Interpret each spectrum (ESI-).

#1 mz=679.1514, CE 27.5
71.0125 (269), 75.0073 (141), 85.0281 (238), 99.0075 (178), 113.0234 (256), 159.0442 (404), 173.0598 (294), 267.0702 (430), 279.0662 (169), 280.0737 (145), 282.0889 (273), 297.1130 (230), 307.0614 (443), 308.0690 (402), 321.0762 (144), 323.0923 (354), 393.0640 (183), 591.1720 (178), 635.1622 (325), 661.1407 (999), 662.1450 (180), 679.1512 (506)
Formula C23H29FN6O17 ([M-H]-), rings plus double bonds: 12. No structure assigned.
Assigned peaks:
679.1512 = C23H28FN6O17- precursor
661.1407 = C23H26FN6O16-
635.1622 = C22H28FN6O15-
591.1720 = C21H28FN6O13-
323.0923 = C19H15O5-
297.1130 = C18H17O4-
279.0662 = C17H11O4-
113.0234 = C3H3N3O2-•

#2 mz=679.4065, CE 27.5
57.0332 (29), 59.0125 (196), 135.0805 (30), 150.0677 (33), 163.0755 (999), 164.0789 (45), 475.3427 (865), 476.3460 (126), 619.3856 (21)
Ion C37H59O11-, likely [M-H]- of C37H60O11; structure open.
Assigned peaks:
475.3427 = C29H47O5-
163.0755 = C10H11O2-

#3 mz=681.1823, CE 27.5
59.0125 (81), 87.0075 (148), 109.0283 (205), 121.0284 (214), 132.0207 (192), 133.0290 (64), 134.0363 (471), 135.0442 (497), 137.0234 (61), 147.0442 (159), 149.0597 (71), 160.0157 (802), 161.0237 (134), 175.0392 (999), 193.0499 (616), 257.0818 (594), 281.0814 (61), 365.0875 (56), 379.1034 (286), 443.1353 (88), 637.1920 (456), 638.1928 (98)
The ion is C34H33O15-.
Assigned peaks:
637.1920 = C33H33O13-
443.1353 = C23H23O9-
379.1034 = C18H19O9-
365.0875 = C17H17O9-
281.0814 = C17H13O4-
257.0818 = C15H13O4-
193.0499 = C10H9O4-
175.0392 = C10H7O3-
161.0237 = C9H5O3-
147.0442 = C9H7O2-
137.0234 = C7H5O3-
135.0442 = C8H7O2-
134.0363 = C8H6O2-•
133.0290 = C8H5O2-

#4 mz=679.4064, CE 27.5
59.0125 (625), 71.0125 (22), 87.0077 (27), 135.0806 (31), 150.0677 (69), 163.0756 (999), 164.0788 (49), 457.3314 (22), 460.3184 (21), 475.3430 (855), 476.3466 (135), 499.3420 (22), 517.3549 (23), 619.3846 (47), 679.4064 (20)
Ion C37H59O11-, likely [M-H]- of C37H60O11; structure open.
Assigned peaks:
679.4064 = C37H59O11- precursor
619.3846 = C35H55O9-
475.3430 = C29H47O5-
163.0756 = C10H11O2-

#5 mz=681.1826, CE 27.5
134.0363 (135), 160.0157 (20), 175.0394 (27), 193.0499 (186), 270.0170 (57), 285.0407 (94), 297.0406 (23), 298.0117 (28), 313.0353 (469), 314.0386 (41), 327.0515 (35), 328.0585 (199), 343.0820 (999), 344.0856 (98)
Ion C34H33O15-, likely [M-H]- of C34H34O15; structure open.
Assigned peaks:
343.0820 = C18H15O7-
328.0585 = C17H12O7-•
313.0353 = C16H9O7-
285.0407 = C15H9O6-
193.0499 = C10H9O4-
134.0363 = C8H6O2-•
